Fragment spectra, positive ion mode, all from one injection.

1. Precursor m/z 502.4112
# large (above 25% of base peak)
299.2581 [C18H35O3+] 263.2371 [C18H31O+] 81.0700 [C6H9+] 109.1011 [C8H13+] 281.2466 [C18H33O2+] 95.0856 [C7H11+] 173.1176 [C9H17O3+] 97.1012 [C7H13+] 83.0859 [C6H11+] 245.2258 [C18H29+] 107.0853 [C8H11+] 149.0960 111.1170 [C8H15+]
# small (below 25%)
313.2747 [C19H37O3+]
Interpretation: Likely formula C28H52O6 ([M+NH4]+, ion C28H56NO6+). Estimated probability 0.94. RT 11.7 min.

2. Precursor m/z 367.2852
# large (above 25% of base peak)
207.1382 [C13H19O2+] 121.0647 [C8H9O+] 97.0650 [C6H9O+] 109.0648 [C7H9O+]
# small (below 25%)
123.0805 95.0855 [C7H11+] 147.1173 [C11H15+] 189.1276 [C13H17O+] 107.0857 [C8H11+] 151.1119 [C10H15O+] 161.1328 [C12H17+] 119.0857 [C9H11+] 93.0700 [C7H9+] 111.0805 [C7H11O+]
Interpretation: Tentative composition C22H39O4+. Estimated probability 0.79. RT 11.8 min.

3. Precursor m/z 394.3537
# large (above 25% of base peak)
89.0598 195.1228 [C8H19O5+] 133.0859 377.3253 [C21H45O5+]
# small (below 25%)
85.1014 [C6H13+] 394.3479 362.3421 177.1119 151.0955 170.1902 [C11H24N+] 97.0650 [C6H9O+] 83.0856 [C6H11+] 95.0857 [C7H11+] 264.8358
Interpretation: Likely formula C21H44O5 ([M+NH4]+, ion C21H48NO5+). Class: Organooxygen compounds. Estimated probability 0.92. RT 11.8 min.
Possible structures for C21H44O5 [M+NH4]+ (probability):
0.13 2-[2-[2-(2-tridecoxyethoxy)ethoxy]ethoxy]ethanol, CCCCCCCCCCCCCOCCOCCOCCOCCO
0.06 2-[2-[2-(2-tridecan-7-yloxyethoxy)ethoxy]ethoxy]ethanol, CCCCCCC(CCCCCC)OCCOCCOCCOCCO
0.04 CCCCCCCCCCCC(C)OCCOCCOCCOCCO (in silico)
0.77 not listed

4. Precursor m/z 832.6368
# large (above 25% of base peak)
89.0598 [C4H9O2+] 133.0860
# small (below 25%)
177.1122 [C8H17O4+] 85.1015 [C6H13+] 87.0444 [C4H7O2+] 117.0913 [C6H13O2+] 97.1013 [C7H13+] 183.1014 [C10H15O3+] 109.0649 [C7H9O+] 83.0858 [C6H11+] 111.1168 [C8H15+] 99.0443 [C5H7O2+] 111.0804 145.1007
Interpretation: Likely formula C42H86O14 ([M+NH4]+, ion C42H90NO14+). Class: Organooxygen compounds. Estimated probability 0.94. RT 11.8 min.
Possible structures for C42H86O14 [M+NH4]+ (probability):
0.30 CCCCCCCCCCCCCCCCOCCOCCOCCOCCOCCOCCOCCOCCOCCOCCOCCOCCOCCO
0.70 not listed

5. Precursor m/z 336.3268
# large (above 25% of base peak)
95.0856 [C7H11+] 81.0701 [C6H9+] 319.2999 [C22H39O+] 109.1013 [C8H13+] 83.0857 [C6H11+] 301.2890 [C22H37+] 97.1013 [C7H13+] 123.1165 [C9H15+] 121.1012 336.3266 [precursor] 135.1172 [C10H15+]
# small (below 25%)
133.1013 107.0855 [C8H11+] 147.1168 [C11H15+]
Interpretation: Likely formula C22H41NO ([M+H]+, ion C22H42NO+). Estimated probability 0.95. RT 11.8 min.

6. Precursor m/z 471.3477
# large (above 25% of base peak)
439.3205 [C29H43O3+] 353.2474 [C24H33O2+]
# small (below 25%)
297.1848 [C20H25O2+] 195.1378 [C12H19O2+] 109.1012 [C8H13+] 327.1958 [C21H27O3+] 326.1873 383.2579 139.0755 149.1326 167.1437 151.1484 95.0856 243.1381
Interpretation: Composition C30H47O4+; not identified further. Estimated probability 1.00. RT 11.8 min.

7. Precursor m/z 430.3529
# large (above 25% of base peak)
207.1381 [C13H19O2+] 225.1487 [C13H21O3+] 121.0648 [C8H9O+]
# small (below 25%)
89.0598 151.0966 [C6H15O4+] 333.3002 [C19H41O4+] 189.1271 [C13H17O+] 97.0649 [C6H9O+] 381.3006 [C23H41O4+] 125.0962 [C8H13O+] 111.0805 [C7H11O+] 109.0649 [C7H9O+] 123.0804 311.2950 [C20H39O2+]
Interpretation: Tentative composition C24H48NO5+. Estimated probability 0.65. RT 11.9 min.

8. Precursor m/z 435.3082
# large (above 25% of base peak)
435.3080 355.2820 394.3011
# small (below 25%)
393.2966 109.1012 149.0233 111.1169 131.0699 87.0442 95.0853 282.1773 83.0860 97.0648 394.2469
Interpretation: Not annotated. RT 11.9 min.

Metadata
Source given for the study: environmental samples
Instrument: Q Exactive
Preparation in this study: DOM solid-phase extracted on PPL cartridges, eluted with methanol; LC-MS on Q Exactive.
Sample metadata: material: seawater dissolved organic matter (PPL extract); extract: PPL solid-phase extraction, methanol; setting: water depth 2 m
Title: DOM - Patagonia Fjord
